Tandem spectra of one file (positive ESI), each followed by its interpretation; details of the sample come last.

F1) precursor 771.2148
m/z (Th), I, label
145.0287, 19, C9H5O2+
177.0550, 100, C10H9O3+
313.0713, 4, C17H13O6+
325.0711, 5, C18H13O6+
337.0713, 10, C19H13O6+
339.1082, 5, C16H19O8+
379.0820, 4, C21H15O7+
421.0925, 3, 
433.1145, 5, C21H21O10+
457.1140, 9, C23H21O10+
513.1196, 4, C29H21O9+
531.1299, 3, 
633.1614, 3, 
651.1719, 10, C33H31O14+ (C4H8O4 lost)
771.2153, 6, precursor
Assignment: Composition C37H39O18+; not identified further. Class: Flavonoids. It comes off at 12.7 min.

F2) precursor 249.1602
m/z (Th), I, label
82.0658, 43, C5H8N+ (C9H13NO2 lost)
83.0498, 36, C5H7O+ (C9H14N2O lost)
100.0763, 19, C5H10NO+ (C9H11NO lost)
105.0704, 29, C8H9+ (C6H12N2O2 lost)
133.0651, 34, C9H9O+ (C5H12N2O lost)
150.0916, 96, C9H12NO+ (C5H9NO lost)
162.0918, 4, 
232.1335, 100, C14H18NO2+ (NH3 lost)
Assignment: Composition C14H21N2O2+; not identified further. It comes off at 12.7 min.

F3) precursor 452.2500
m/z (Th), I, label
81.0707, 4, 
95.0861, 3, 
121.0652, 5, C8H9O+
127.0394, 5, C6H7O3+
173.1327, 6, C13H17+
183.1170, 4, 
191.1434, 7, C13H19O+
201.1276, 12, C14H17O+
209.1539, 15, C13H21O2+
219.1383, 32, C14H19O2+
237.1489, 14, C14H21O3+
255.1594, 100, C14H23O4+ (C6H15NO6 lost)
Assignment: Likely formula C20H34O10 ([M+NH4]+, ion C20H38NO10+). It comes off at 12.7 min.

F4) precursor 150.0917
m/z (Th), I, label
91.0548, 13, C7H7+ (C2H5NO lost)
104.0712, 4, 
105.0704, 100, C8H9+ (CH3NO lost)
105.9636, 5, 
122.0197, 8, 
122.0814, 4, 
132.0658, 12, 
133.0650, 11, C9H9O+ (NH3 lost)
150.0916, 13, precursor
Assignment: Composition C9H12NO+; not identified further. Class: Benzene and substituted derivatives. It comes off at 12.7 min.

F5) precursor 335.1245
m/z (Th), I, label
69.0707, 56, C5H9+
86.8920, 3, 
97.0656, 13, C6H9O+
140.0708, 12, C7H10NO2+ (C9H9NO4 lost)
150.0553, 90, C8H8NO2+ (C8H11NO4 lost)
166.0495, 3, 
190.1231, 4, C12H16NO+ (C4H3NO5 lost)
202.1229, 7, C13H16NO+ (C3H3NO5 lost)
218.1180, 32, C13H16NO2+ (C3H3NO4 lost)
228.1032, 6, C14H14NO2+ (C2H5NO4 lost)
246.1125, 36, C14H16NO3+ (C2H3NO3 lost)
272.0936, 4, 
273.1254, 3, 
287.1034, 4, C15H15N2O4+ (CH4O2 lost)
289.1187, 16, C15H17N2O4+ (CH2O2 lost)
292.7016, 3, 
299.1015, 11, 
317.1139, 52, C16H17N2O5+ (H2O lost)
335.1240, 100, precursor
Assignment: Composition C16H19N2O6+; not identified further. It comes off at 12.9 min.

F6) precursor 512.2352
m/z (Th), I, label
57.0706, 4, 
69.0341, 4, C4H5O+
71.0863, 3, 
81.0342, 7, C5H5O+
85.0290, 4, 
87.0080, 3, 
97.0290, 19, C5H5O2+
99.0445, 4, 
105.0187, 9, C3H5O4+
109.0288, 30, C6H5O2+
127.0393, 100, C6H7O3+
143.1432, 4, C9H19O+
213.0394, 23, C9H9O6+
231.0501, 26, C9H11O7+
299.0404, 4, 
317.0506, 17, 
335.0609, 26, 
Assignment: Likely formula C21H34O13 ([M+NH4]+, ion C21H38NO13+). It comes off at 12.9 min.

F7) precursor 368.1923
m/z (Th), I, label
69.0343, 10, C4H5O+
81.0342, 5, C5H5O+
85.0291, 65, C4H5O2+
87.0083, 17, C3H3O3+
97.0290, 23, C5H5O2+
99.0447, 9, C5H7O2+
105.0188, 100, C3H5O4+
109.0290, 20, C6H5O2+
127.0394, 86, C6H7O3+
145.0498, 39, C6H9O4+
159.0291, 13, C6H7O5+
189.0396, 4, 
213.0399, 4, 
231.0502, 36, 
249.0607, 17, 
333.1552, 4, C15H25O8+ (H2O + NH3 lost)
368.1934, 5, precursor
Assignment: Likely formula C15H26O9 ([M+NH4]+, ion C15H30NO9+). Class: Fatty Acyls. It comes off at 13.0 min.
Candidates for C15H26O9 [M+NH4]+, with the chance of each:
  CCCCCCOC1OC(COC(=O)CC(=O)O)C(O)C(O)C1O (in silico) (0.18)
  none of these (0.82)

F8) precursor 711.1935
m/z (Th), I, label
119.0492, 3, 
147.0443, 100, C9H7O2+
309.0992, 7, 
325.0715, 3, 
337.0707, 10, C19H13O6+
355.0816, 3, 
379.0827, 6, C21H15O7+
391.0823, 7, C22H15O7+
403.1047, 7, 
409.0931, 5, C22H17O8+
427.1030, 24, C22H19O9+
445.1131, 7, C22H21O10+
483.1109, 3, 
547.1441, 4, 
555.1281, 3, 
573.1393, 4, 
591.1503, 7, C31H27O12+ (C4H8O4 lost)
621.1622, 5, C32H29O13+ (C3H6O3 lost)
711.1931, 14, precursor
Assignment: Likely formula C35H34O16 ([M+H]+, ion C35H35O16+). Class: Flavonoids. It comes off at 13.0 min.

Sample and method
Sample origin: Piper methysticum
MS platform: Q Exactive
Run details: material: leaf; strain: Honokane
Study: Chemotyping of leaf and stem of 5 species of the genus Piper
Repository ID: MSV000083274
